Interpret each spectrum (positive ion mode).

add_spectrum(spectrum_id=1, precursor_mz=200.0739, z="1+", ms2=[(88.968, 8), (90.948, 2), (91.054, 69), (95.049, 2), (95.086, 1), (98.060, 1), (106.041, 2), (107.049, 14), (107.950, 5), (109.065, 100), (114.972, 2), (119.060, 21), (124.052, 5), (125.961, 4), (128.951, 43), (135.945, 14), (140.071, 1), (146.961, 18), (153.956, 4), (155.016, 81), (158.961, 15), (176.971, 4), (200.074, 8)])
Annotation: Peaks explained: 155.016 C7H7O2S+, 109.065 C7H9O+, 107.049 C7H7O+, 91.054 C7H7+, 88.968 C2HO2S+. Composition C9H14NO2S+; not identified further. Confidence 1.00. It comes off at 829 s.

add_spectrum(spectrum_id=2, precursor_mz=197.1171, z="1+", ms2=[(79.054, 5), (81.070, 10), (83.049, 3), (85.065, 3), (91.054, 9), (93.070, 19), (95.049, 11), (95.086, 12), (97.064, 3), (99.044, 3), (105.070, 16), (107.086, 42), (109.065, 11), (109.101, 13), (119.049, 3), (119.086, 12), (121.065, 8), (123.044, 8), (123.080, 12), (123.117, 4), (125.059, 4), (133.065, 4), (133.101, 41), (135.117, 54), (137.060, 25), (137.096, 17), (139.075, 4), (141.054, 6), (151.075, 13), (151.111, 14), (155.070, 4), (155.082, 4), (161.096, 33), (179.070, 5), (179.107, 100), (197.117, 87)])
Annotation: Neutral losses: H2O (water) to 179.107. Putatively Loliolide (C11H16O3, [M+H]+): CC1(C)CC(O)CC2(C)OC(=O)C=C12. It comes off at 825 s.

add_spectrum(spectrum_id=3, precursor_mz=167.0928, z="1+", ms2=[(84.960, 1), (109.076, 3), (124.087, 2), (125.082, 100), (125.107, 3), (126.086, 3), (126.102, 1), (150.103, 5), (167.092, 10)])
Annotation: C7H11N4O+; most likely C7H10N4O as [M+H]+. No structure assigned. Confidence 0.94. It comes off at 785 s.
Structure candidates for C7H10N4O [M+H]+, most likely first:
- CC(=O)Nc1nc(C)nc(C)n1 (in silico), p=0.06
- CC(=O)Nc1nnc(C)c(C)n1 (in silico), p=0.05
- N-[6-(methylamino)pyrimidin-4-yl]acetamide, CNc1cc(NC(C)=O)ncn1, p=0.04
- other, p=0.85

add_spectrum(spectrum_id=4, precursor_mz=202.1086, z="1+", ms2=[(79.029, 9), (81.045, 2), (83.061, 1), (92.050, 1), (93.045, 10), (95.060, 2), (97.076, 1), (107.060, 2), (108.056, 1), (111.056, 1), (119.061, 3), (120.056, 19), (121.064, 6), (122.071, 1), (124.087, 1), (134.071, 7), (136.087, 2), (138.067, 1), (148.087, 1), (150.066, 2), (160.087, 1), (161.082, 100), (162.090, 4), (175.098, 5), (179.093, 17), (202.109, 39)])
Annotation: Main product ions: 161.082 C8H9N4+, 120.056 C6H6N3+, 93.045 C5H5N2+. Composition C10H12N5+; not identified further. Confidence 0.99. It comes off at 781 s.

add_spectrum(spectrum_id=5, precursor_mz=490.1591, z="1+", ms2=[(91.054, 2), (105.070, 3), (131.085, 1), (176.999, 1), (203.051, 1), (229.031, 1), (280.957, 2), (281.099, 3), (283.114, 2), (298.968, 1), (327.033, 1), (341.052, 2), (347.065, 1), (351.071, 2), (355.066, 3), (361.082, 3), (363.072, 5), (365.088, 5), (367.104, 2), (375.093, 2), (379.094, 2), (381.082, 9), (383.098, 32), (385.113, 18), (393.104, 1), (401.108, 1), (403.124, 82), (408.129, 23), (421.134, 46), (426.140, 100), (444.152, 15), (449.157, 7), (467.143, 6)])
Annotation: Unassigned. It comes off at 788 s.

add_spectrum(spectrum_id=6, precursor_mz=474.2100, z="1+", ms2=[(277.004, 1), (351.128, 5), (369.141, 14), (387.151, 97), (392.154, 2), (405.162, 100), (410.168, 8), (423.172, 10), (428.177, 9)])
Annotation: No annotation. It comes off at 792 s.

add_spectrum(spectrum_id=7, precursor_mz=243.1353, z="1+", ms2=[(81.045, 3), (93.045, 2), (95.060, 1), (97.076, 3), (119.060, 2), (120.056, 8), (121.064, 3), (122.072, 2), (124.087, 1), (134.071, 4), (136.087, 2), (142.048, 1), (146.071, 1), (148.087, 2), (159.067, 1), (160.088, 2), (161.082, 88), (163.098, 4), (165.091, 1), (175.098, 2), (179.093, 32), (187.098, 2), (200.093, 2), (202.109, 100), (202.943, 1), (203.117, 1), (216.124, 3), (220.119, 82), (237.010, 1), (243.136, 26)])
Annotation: Composition C12H15N6+; not identified further. Another ion of the same compound would help confirm this. Confidence 0.97. It comes off at 783 s.

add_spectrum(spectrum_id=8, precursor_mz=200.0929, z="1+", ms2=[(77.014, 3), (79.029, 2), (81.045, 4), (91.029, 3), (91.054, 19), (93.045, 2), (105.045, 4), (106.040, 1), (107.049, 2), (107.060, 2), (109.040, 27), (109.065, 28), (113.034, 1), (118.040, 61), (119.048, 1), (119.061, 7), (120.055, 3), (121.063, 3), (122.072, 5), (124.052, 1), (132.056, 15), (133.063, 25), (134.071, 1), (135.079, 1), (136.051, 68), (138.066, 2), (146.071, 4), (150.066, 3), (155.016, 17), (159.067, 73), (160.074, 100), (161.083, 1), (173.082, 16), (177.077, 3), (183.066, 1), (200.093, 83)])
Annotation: Peaks explained: 173.082 C9H9N4+, 159.067 C8H7N4+, 132.056 C7H6N3+, 119.061 C7H7N2+, 118.040 C6H4N3+, 91.054 C7H7+. Composition C10H10N5+; not identified further. Confidence 0.93. It comes off at 775 s.

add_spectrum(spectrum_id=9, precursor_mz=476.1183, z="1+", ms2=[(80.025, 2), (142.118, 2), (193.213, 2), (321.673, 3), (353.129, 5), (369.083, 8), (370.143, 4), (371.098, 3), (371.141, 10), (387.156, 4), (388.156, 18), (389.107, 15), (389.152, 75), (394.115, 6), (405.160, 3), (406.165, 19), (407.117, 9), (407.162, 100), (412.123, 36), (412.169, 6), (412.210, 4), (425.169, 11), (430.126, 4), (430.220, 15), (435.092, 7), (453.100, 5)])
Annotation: Unassigned. It comes off at 790 s.

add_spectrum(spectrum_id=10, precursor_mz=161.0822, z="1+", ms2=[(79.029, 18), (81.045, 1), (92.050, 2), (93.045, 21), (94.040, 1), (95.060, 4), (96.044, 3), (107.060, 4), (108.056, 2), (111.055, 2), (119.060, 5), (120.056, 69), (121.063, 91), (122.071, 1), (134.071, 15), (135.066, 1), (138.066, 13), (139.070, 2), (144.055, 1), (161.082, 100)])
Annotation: Fragment formulas: 134.071 C7H8N3+, 120.056 C6H6N3+, 119.060 C7H7N2+, 107.060 C6H7N2+, 93.045 C5H5N2+, 79.029 C4H3N2+. Composition C8H9N4+; not identified further. Confidence 1.00. It comes off at 783 s.

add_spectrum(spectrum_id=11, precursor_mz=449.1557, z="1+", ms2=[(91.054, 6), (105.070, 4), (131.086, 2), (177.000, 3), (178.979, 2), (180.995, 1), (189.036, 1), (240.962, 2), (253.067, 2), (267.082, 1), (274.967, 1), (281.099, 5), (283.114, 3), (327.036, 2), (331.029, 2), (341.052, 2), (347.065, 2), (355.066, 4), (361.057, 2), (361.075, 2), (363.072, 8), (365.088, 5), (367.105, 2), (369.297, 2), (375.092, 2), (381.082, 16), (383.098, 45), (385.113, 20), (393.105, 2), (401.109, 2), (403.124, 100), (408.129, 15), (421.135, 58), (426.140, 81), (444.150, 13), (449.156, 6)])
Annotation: No confident match or formula. It comes off at 787 s.

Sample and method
Source given for the study: environmental samples
Mass spectrometer: Q Exactive
Study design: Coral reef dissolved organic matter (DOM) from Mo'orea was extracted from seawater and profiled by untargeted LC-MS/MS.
Material: seawater DOM (PPL extract)
Method: Q Exactive LC-MS/MS, PPL extract
Setting: coral reef, Mo'orea
Dataset: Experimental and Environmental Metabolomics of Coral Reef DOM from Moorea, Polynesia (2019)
